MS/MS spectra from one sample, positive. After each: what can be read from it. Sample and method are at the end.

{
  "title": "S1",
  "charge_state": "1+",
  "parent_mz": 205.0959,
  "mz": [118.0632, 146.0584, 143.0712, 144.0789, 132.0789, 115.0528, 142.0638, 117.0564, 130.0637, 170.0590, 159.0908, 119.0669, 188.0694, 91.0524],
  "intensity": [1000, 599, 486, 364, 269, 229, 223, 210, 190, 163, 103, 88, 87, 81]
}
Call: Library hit: Tryptophan; C11H12N2O2; [M+H]+; NC(Cc1c[nH]c2ccccc12)C(=O)O. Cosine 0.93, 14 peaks. tR 0.9 min.
Assigned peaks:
- 91.0524: C7H7+
- 115.0528: C9H7+ (C2H6N2O2 lost)
- 117.0564: C8H7N+•
- 118.0632: C8H8N+ (*c1c[nH]c2ccccc12)
- 130.0637: C9H8N+ indolylmethyl (quinolinium)
- 132.0789: C9H10N+ (*Cc1c[nH]c2ccccc12)
- 142.0638: C10H8N+ (CH5NO2 lost)
- 143.0712: C10H9N+•
- 144.0789: C10H10N+ (CH3NO2 lost)
- 146.0584: C9H8NO+ (C2H5NO lost)
- 159.0908: C10H11N2+ tryptophan immonium
- 170.0590: C11H8NO+ (H2O + NH3 lost)
- 188.0694: C11H10NO2+ (NH3 lost)

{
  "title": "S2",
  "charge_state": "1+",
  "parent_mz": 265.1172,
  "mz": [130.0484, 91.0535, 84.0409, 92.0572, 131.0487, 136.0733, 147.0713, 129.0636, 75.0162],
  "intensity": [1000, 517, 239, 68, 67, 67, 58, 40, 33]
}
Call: Level 2: Phenylacetylglutamine | C13H16N2O4 | [M+H]+ | NC(=O)CCC(NC(=O)Cc1ccccc1)C(=O)O. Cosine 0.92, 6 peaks. tR 1.6 min.
Assigned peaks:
- 91.0535: C7H7+ benzyl/tropylium
- 129.0636: C5H9N2O2+
- 130.0484: C5H8NO3+ (*C(CCC(N)=O)C(=O)O)
- 136.0733: C8H10NO+ (*NC(=O)Cc1ccccc1)

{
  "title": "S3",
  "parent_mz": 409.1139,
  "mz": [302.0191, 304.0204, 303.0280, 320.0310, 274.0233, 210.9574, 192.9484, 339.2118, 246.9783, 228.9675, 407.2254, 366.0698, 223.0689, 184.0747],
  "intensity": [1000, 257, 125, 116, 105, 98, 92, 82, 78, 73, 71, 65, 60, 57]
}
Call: Unassigned. tR 3.0 min.

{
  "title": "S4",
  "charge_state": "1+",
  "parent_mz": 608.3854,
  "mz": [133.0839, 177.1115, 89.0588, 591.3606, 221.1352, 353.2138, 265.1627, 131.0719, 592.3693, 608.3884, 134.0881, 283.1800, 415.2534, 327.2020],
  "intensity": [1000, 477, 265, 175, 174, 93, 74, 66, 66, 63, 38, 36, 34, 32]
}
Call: Tentative: HO-PEG13-OH (C26H54O14, [M+NH4]+), OCCOCCOCCOCCOCCOCCOCCOCCOCCOCCOCCOCCOCCO, or a close isomer. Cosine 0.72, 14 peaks. tR 3.4 min.
Assigned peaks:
- 89.0588: C4H9O2+
- 133.0839: C6H13O3+
- 177.1115: C8H17O4+
- 221.1352: C10H21O5+
- 265.1627: C12H25O6+

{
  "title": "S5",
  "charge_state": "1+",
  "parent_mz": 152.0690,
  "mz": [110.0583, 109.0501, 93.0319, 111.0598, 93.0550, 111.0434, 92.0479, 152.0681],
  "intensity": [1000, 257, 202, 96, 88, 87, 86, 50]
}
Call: [M+H]+ of C8H9NO2: Acetaminophen, CC(=O)Nc1ccc(O)cc1. tR 0.7 min.
Ranked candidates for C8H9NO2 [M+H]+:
- Acetaminophen, CC(=O)Nc1ccc(O)cc1 0.95
- none of these 0.05
Assigned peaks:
- 92.0479: C6H6N+ (C2H4O2 lost)
- 93.0319: C6H5O+ (*c1ccc(O)cc1)
- 110.0583: C6H8NO+ (C2H2O lost)
- 111.0434: C6H7O2+ (C2H3N lost)
- 152.0681: C8H10NO2+ (precursor)

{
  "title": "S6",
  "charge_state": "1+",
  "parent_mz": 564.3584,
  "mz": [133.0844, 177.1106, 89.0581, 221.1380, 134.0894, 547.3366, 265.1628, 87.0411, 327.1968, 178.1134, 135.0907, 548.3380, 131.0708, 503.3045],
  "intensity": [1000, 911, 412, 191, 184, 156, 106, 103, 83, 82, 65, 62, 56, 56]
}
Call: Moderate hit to dodecaethylene glycol, O(CCOCCOCCO)CCOCCOCCOCCOCCOCCOCCOCCOCCO; C24H50O13 as [M+NH4]+. The formula is firmer than the structure. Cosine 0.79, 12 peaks. tR 3.3 min.
Assigned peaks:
- 89.0581: C4H9O2+
- 133.0844: C6H13O3+
- 177.1106: C8H17O4+
- 221.1380: C13H19NO2+•
- 265.1628: C12H25O6+
- 503.3045: C22H47O12+ (C2H7NO lost)

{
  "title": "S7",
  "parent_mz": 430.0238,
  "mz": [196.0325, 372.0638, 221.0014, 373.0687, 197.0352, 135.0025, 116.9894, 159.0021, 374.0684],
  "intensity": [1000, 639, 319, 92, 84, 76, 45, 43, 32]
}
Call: Not annotated. tR 0.5 min.

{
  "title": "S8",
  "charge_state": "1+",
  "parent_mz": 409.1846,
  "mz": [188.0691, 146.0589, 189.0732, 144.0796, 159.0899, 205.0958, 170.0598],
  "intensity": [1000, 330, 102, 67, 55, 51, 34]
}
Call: The ion is C22H25N4O4+. tR 0.9 min.
Ranked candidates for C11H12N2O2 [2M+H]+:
- Tryptophan, NC(Cc1c[nH]c2ccccc12)C(=O)O 0.30
- none of these 0.70
Assigned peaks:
- 144.0796: C10H10N+
- 146.0589: C9H8NO+
- 159.0899: C10H11N2+
- 188.0691: C11H10NO2+
- 205.0958: C11H13N2O2+

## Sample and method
Sample origin: Homo sapiens
MS platform: maXis
Material: plasma
Project: S aureus infection biomarkers
Tags: GNPS, Metabolomics, plasma, human
